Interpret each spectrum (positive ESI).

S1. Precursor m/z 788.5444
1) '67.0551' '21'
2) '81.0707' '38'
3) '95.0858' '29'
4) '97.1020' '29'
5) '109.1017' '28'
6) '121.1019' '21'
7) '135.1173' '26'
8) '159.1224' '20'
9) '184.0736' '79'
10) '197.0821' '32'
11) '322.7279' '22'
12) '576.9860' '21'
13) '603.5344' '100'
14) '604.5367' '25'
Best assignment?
PS 36:2, C42H78NO10P, [M+H]+; phosphatidylserine by its class-specific fragments. Sum composition; the individual chains are not resolved. RT = 2075 s Energy setting: 30.
Peaks: 197.0821 C10H13O4+ | 135.1173 C10H15+ | 121.1019 C9H13+ | 109.1017 C8H13+ | 97.1020 C7H13+ | 95.0858 C7H11+ | 81.0707 C6H9+ | 67.0551 C5H7+

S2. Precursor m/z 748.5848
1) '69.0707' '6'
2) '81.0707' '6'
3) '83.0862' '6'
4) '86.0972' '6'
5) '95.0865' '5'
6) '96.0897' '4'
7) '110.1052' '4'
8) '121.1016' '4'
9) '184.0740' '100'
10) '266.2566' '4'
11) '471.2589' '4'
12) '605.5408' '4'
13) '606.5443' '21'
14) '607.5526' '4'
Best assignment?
Fragments are those of a phosphatidylcholine. Mass fits PC 33:0, C41H82NO8P, as [M+H]+. RT = 2135 s Energy setting: 30.
Peaks: 184.0740 C5H15NO4P+ | 95.0865 C7H11+ | 86.0972 C5H12N+ | 83.0862 C6H11+ | 81.0707 C6H9+ | 69.0707 C5H9+

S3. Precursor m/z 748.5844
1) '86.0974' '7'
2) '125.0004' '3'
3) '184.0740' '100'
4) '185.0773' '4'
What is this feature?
[M+H]+ of PC 33:0, C41H82NO8P (rule-based lipid annotation). RT = 2101 s Energy setting: 30.
Peaks: 184.0740 C5H15NO4P+ | 86.0974 C5H12N+

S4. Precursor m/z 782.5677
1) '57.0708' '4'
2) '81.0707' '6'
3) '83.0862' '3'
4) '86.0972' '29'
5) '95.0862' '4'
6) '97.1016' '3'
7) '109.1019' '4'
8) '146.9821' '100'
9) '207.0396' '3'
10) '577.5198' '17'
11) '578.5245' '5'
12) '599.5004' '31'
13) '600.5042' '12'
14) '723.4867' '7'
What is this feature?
Lipid PC 34:1 (C42H82NO8P, [M+Na]+); chains and positions are not fixed. (p = 0.93). RT = 2091 s Energy setting: 30.
Peaks: 146.9821 C2H5NaO4P+ | 95.0862 C7H11+ | 86.0972 C5H12N+ | 81.0707 C6H9+

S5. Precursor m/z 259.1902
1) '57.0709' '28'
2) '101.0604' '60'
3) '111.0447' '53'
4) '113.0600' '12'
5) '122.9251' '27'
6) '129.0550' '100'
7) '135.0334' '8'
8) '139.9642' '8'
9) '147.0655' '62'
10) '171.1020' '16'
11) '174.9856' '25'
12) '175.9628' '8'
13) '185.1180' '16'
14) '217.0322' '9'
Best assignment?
Likely formula C14H26O4 ([M+H]+, ion C14H27O4+). Class: Fatty Acyls. (p = 0.98). RT = 2274 s Energy setting: 30.
Candidates for C14H26O4 [M+H]+, with the chance of each: 0.49 Diisobutyl adipate, CC(C)COC(=O)CCCCC(=O)OCC(C)C | 0.13 dibutyladipate, CCCCOC(=O)CCCCC(=O)OCCCC | 0.38 other
Peaks: 185.1180 C10H17O3+ loss of C4H10O | 171.1020 C9H15O3+ loss of C5H12O | 147.0655 C6H11O4+ loss of C8H16 | 129.0550 C6H9O3+ loss of C8H18O | 113.0600 C6H9O2+ loss of C8H18O2 | 111.0447 C6H7O2+ loss of C8H20O2 | 101.0604 C5H9O2+ loss of C9H18O2 | 57.0709 C4H9+

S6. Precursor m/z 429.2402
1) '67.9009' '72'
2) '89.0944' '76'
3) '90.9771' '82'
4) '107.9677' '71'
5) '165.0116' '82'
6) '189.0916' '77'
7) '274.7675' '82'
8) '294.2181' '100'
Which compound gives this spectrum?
Unknown. RT = 2447 s Energy setting: 30.

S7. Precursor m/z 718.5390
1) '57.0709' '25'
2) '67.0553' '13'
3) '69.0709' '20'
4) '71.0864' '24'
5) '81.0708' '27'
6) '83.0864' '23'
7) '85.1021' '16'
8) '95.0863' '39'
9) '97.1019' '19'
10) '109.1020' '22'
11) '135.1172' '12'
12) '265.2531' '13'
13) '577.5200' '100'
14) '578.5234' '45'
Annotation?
Level 3: PE 34:1 | C39H76NO8P | [M+H]+. Only the total of carbons and double bonds is known. RT = 2111 s Energy setting: 30.
Peaks: 577.5200 C37H69O4+ loss of C2H8NO4P | 265.2531 C18H33O+ | 135.1172 C10H15+ | 109.1020 C8H13+ | 97.1019 C7H13+ | 95.0863 C7H11+ | 85.1021 C6H13+ | 83.0864 C6H11+ | 81.0708 C6H9+ | 71.0864 C5H11+ | 69.0709 C5H9+ | 67.0553 C5H7+ | 57.0709 C4H9+

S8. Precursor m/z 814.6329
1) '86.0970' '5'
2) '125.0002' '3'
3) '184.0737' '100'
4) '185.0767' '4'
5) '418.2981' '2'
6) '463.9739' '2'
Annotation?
Level 3: PC 38:2 | C46H88NO8P | [M+H]+. RT = 2246 s Energy setting: 30.
Peaks: 184.0737 C5H15NO4P+ | 86.0970 C5H12N+

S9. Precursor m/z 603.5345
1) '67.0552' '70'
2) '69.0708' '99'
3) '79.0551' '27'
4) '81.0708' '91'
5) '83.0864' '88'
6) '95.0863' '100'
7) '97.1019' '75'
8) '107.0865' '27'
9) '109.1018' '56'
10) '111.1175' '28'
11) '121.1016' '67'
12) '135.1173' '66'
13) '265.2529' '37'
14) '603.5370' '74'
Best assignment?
Likely formula C39H72O5 ([M+H-H2O]+, ion C39H71O4+). Class: Glycerolipids. (p = 0.95). RT = 2339 s Energy setting: 30.
Peaks: 603.5370 C39H71O4+ precursor | 265.2529 C18H33O+ | 135.1173 C10H15+ | 121.1016 C9H13+ | 111.1175 C8H15+ | 109.1018 C8H13+ | 107.0865 C8H11+ | 97.1019 C7H13+ | 95.0863 C7H11+ | 83.0864 C6H11+ | 81.0708 C6H9+ | 79.0551 C6H7+ | 69.0708 C5H9+ | 67.0552 C5H7+

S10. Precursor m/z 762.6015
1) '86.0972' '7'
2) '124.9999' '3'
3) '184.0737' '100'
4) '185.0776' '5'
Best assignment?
Fragments are those of a phosphatidylcholine. Mass fits PC 34:0, C42H84NO8P, as [M+H]+. RT = 2201 s Energy setting: 30.
Peaks: 184.0737 C5H15NO4P+ | 86.0972 C5H12N+

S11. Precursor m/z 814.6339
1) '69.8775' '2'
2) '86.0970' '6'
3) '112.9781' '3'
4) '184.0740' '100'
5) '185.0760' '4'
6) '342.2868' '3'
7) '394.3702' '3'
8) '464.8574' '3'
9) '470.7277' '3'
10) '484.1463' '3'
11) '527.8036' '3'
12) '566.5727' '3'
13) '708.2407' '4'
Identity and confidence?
Fragments are those of a phosphatidylcholine. Mass fits PC 38:2, C46H88NO8P, as [M+H]+. RT = 2210 s Energy setting: 30.
Peaks: 184.0740 C5H15NO4P+ | 86.0970 C5H12N+

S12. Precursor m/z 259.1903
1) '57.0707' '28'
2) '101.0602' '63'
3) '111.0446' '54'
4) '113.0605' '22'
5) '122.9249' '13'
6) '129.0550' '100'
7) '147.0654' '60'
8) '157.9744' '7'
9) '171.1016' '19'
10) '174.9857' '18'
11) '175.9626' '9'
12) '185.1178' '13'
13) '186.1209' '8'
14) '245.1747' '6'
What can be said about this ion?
Formula C14H26O4, ion [M+H]+. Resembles dibutyladipate (CCCCOC(=O)CCCCC(=O)OCCCC) but not peak for peak; possibly an isomer. Belongs to Fatty Acyls. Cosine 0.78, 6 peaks. RT = 2895 s Energy setting: 30.
Peaks: 185.1178 C10H17O3+ loss of C4H10O | 147.0654 C6H11O4+ loss of C8H16 | 129.0550 C6H9O3+ loss of C8H18O | 111.0446 C6H7O2+ loss of C8H20O2 | 101.0602 C5H9O2+ loss of C9H18O2

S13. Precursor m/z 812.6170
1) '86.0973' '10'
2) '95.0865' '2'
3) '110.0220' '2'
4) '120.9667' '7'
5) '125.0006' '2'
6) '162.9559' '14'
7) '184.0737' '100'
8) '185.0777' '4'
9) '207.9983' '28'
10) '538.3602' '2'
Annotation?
PC 38:3, C46H86NO8P, [M+H]+; phosphatidylcholine by its class-specific fragments. Only the total of carbons and double bonds is known. RT = 2122 s Energy setting: 30.
Peaks: 184.0737 C5H15NO4P+ | 86.0973 C5H12N+

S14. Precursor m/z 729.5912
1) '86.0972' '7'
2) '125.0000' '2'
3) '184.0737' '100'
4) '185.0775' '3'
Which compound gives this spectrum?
Level 3: SM 36:2;O2 | C41H81N2O6P | [M+H]+. Only the total of carbons and double bonds is known. RT = 2029 s Energy setting: 30.
Peaks: 184.0737 C5H15NO4P+ | 86.0972 C5H12N+

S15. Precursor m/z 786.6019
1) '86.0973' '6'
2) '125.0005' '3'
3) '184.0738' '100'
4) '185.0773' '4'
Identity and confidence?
PC 36:2, C44H84NO8P, [M+H]+; phosphatidylcholine by its class-specific fragments. RT = 2106 s Energy setting: 30.
Peaks: 184.0738 C5H15NO4P+ | 86.0973 C5H12N+

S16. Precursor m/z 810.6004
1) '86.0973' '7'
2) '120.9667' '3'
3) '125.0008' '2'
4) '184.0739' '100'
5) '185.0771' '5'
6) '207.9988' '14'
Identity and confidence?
phosphatidylcholine; PC 38:4; C46H84NO8P; [M+H]+. Sum composition; the individual chains are not resolved. RT = 2010 s Energy setting: 30.
Peaks: 184.0739 C5H15NO4P+ | 86.0973 C5H12N+

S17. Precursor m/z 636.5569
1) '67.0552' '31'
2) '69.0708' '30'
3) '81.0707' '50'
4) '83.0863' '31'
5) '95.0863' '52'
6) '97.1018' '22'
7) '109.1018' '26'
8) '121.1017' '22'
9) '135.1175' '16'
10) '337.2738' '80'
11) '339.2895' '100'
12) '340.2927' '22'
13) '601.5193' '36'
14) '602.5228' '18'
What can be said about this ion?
Lipid: DG 18:1_18:2 (C39H70O5, [M+NH4]+). Double-bond positions are not determined. RT = 2262 s Energy setting: 30.
Peaks: 601.5193 C39H69O4+ loss of H2O + NH3 | 339.2895 C21H39O3+ | 337.2738 C21H37O3+ | 135.1175 C10H15+ | 121.1017 C9H13+ | 109.1018 C8H13+ | 97.1018 C7H13+ | 95.0863 C7H11+ | 83.0863 C6H11+ | 81.0707 C6H9+ | 69.0708 C5H9+ | 67.0552 C5H7+

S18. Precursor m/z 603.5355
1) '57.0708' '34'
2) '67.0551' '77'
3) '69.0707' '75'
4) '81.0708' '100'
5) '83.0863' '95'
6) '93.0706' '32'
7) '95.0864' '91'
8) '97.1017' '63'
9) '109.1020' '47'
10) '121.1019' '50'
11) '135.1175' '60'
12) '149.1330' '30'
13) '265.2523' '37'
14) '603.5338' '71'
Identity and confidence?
Likely formula C39H72O5 ([M+H-H2O]+, ion C39H71O4+). Class: Glycerolipids. (p = 0.92). RT = 2133 s Energy setting: 30.
Peaks: 603.5338 C39H71O4+ precursor | 265.2523 C18H33O+ | 149.1330 C11H17+ | 135.1175 C10H15+ | 121.1019 C9H13+ | 109.1020 C8H13+ | 97.1017 C7H13+ | 95.0864 C7H11+ | 93.0706 C7H9+ | 83.0863 C6H11+ | 81.0708 C6H9+ | 69.0707 C5H9+ | 67.0551 C5H7+ | 57.0708 C4H9+

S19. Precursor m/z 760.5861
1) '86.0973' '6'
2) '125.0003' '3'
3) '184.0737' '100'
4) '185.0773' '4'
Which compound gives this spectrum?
Fragments are those of a phosphatidylcholine. Mass fits PC 34:1, C42H82NO8P, as [M+H]+. RT = 2087 s Energy setting: 30.
Peaks: 184.0737 C5H15NO4P+ | 86.0973 C5H12N+

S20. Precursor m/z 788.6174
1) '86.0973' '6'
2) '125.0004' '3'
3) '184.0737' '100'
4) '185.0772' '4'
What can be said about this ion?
Level 3: PC 36:1 | C44H86NO8P | [M+H]+. Only the total of carbons and double bonds is known. RT = 2207 s Energy setting: 30.
Peaks: 184.0737 C5H15NO4P+ | 86.0973 C5H12N+

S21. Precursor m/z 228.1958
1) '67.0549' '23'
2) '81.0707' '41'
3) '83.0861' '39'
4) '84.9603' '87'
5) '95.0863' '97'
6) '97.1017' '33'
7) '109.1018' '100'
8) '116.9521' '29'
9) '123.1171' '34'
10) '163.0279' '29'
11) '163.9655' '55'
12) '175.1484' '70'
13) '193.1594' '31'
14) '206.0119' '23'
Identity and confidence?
The ion is C13H26NO2+. Class: Carboxylic acids and derivatives. (p = 0.99). RT = 2864 s Energy setting: 30.
Peaks: 193.1594 C13H21O+ loss of H2O + NH3 | 175.1484 C13H19+ loss of 2 H2O + NH3 | 123.1171 C9H15+ loss of C4H11NO2 | 109.1018 C8H13+ loss of C5H13NO2 | 97.1017 C7H13+ loss of C6H13NO2 | 95.0863 C7H11+ loss of C6H15NO2 | 83.0861 C6H11+ loss of C7H15NO2 | 81.0707 C6H9+ loss of C7H17NO2 | 67.0549 C5H7+ loss of C8H19NO2

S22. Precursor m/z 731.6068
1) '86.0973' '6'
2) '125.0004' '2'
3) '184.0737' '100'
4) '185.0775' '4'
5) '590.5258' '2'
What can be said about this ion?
SM 36:1;O2, C41H83N2O6P, [M+H]+; sphingomyelin by its class-specific fragments. RT = 2065 s Energy setting: 30.
Peaks: 184.0737 C5H15NO4P+ | 86.0973 C5H12N+

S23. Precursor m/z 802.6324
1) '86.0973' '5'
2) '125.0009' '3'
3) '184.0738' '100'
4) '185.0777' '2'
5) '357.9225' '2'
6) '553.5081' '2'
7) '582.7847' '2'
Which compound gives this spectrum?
[M+H]+ of PC 37:1, C45H88NO8P (rule-based lipid annotation). Sum composition; the individual chains are not resolved. RT = 2237 s Energy setting: 30.
Peaks: 184.0738 C5H15NO4P+ | 86.0973 C5H12N+

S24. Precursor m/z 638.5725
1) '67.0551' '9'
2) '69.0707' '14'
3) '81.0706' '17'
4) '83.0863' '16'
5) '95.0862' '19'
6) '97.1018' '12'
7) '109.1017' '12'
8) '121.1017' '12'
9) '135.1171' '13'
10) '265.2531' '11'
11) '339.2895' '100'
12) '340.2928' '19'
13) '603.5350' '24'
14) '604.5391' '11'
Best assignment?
Fragments are those of a diacylglycerol. Mass fits DG 18:1_18:1, C39H72O5, as [M+NH4]+. Double-bond positions are not determined. RT = 2344 s Energy setting: 30.
Peaks: 603.5350 C39H71O4+ loss of H2O + NH3 | 339.2895 C21H39O3+ | 265.2531 C18H33O+ | 135.1171 C10H15+ | 121.1017 C9H13+ | 109.1017 C8H13+ | 97.1018 C7H13+ | 95.0862 C7H11+ | 83.0863 C6H11+ | 81.0706 C6H9+ | 69.0707 C5H9+ | 67.0551 C5H7+

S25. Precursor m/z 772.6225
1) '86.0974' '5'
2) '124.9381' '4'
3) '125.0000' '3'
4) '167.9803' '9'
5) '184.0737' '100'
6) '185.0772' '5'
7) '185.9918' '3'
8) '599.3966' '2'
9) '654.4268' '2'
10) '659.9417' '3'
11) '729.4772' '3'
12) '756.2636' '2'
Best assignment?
ether phosphatidylcholine; PC O-36:2; C44H86NO7P; [M+H]+. Only the total of carbons and double bonds is known. RT = 2213 s Energy setting: 30.
Peaks: 184.0737 C5H15NO4P+ | 86.0974 C5H12N+

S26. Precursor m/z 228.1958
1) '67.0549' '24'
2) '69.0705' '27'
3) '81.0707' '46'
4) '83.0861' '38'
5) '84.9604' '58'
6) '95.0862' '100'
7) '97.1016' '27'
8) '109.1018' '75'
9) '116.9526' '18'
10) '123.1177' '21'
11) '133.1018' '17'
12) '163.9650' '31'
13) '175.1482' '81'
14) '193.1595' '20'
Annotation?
The ion is C13H26NO2+. (p = 1.00). RT = 2899 s Energy setting: 30.
Peaks: 193.1595 C13H21O+ loss of H2O + NH3 | 175.1482 C13H19+ loss of 2 H2O + NH3 | 133.1018 C10H13+ loss of C3H13NO2 | 123.1177 C9H15+ loss of C4H11NO2 | 109.1018 C8H13+ loss of C5H13NO2 | 97.1016 C7H13+ loss of C6H13NO2 | 95.0862 C7H11+ loss of C6H15NO2 | 83.0861 C6H11+ loss of C7H15NO2 | 81.0707 C6H9+ loss of C7H17NO2 | 69.0705 C5H9+ loss of C8H17NO2 | 67.0549 C5H7+ loss of C8H19NO2

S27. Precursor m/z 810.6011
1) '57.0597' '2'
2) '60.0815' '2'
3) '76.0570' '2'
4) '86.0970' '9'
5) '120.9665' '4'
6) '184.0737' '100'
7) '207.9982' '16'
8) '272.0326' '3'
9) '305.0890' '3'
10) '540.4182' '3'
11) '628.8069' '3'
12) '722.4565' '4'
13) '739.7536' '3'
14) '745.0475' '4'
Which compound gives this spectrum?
Level 3: PC 38:4 | C46H84NO8P | [M+H]+. Sum composition; the individual chains are not resolved. RT = 2054 s Energy setting: 30.
Peaks: 184.0737 C5H15NO4P+ | 86.0970 C5H12N+

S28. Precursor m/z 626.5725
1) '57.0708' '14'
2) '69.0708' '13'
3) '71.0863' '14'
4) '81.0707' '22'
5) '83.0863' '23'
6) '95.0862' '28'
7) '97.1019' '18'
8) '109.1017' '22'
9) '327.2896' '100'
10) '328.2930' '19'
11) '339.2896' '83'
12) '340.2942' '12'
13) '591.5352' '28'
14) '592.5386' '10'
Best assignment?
Fragments are those of a diacylglycerol. Mass fits DG 17:0_18:1, C38H72O5, as [M+NH4]+. Chain lengths come from the fragments; sn-positions and double-bond positions are open. RT = 2352 s Energy setting: 30.
Peaks: 591.5352 C38H71O4+ loss of H2O + NH3 | 339.2896 C21H39O3+ | 327.2896 C20H39O3+ | 109.1017 C8H13+ | 97.1019 C7H13+ | 95.0862 C7H11+ | 83.0863 C6H11+ | 81.0707 C6H9+ | 71.0863 C5H11+ | 69.0708 C5H9+ | 57.0708 C4H9+

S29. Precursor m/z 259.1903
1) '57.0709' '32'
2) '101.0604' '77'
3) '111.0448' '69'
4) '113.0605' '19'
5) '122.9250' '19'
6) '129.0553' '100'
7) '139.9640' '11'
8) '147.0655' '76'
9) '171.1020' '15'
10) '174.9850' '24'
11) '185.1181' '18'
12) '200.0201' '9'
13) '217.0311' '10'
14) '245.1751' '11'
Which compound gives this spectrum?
Likely formula C14H26O4 ([M+H]+, ion C14H27O4+). Class: Fatty Acyls. (p = 0.98). RT = 2215 s Energy setting: 30.
Candidates for C14H26O4 [M+H]+, with the chance of each: 0.49 Diisobutyl adipate, CC(C)COC(=O)CCCCC(=O)OCC(C)C | 0.13 dibutyladipate, CCCCOC(=O)CCCCC(=O)OCCCC | 0.38 other
Peaks: 245.1751 C13H25O4+ loss of CH2 | 185.1181 C10H17O3+ loss of C4H10O | 171.1020 C9H15O3+ loss of C5H12O | 147.0655 C6H11O4+ loss of C8H16 | 129.0553 C6H9O3+ loss of C8H18O | 113.0605 C6H9O2+ loss of C8H18O2 | 111.0448 C6H7O2+ loss of C8H20O2 | 101.0604 C5H9O2+ loss of C9H18O2 | 57.0709 C4H9+

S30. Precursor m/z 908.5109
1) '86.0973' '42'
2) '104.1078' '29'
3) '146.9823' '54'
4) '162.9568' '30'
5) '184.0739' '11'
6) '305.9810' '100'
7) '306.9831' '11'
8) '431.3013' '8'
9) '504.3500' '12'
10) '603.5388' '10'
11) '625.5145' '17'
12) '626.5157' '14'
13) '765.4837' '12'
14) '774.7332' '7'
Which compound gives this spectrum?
Unassigned. RT = 2096 s Energy setting: 30.

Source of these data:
Organism listed for the study: Reticulitermes speratus
Acquired on: Q Exactive
Sample metadata: isolate: SQMC_MT548; tissue: Secondary queen midgut content; sex: female; organism: Reticulitermes speratus
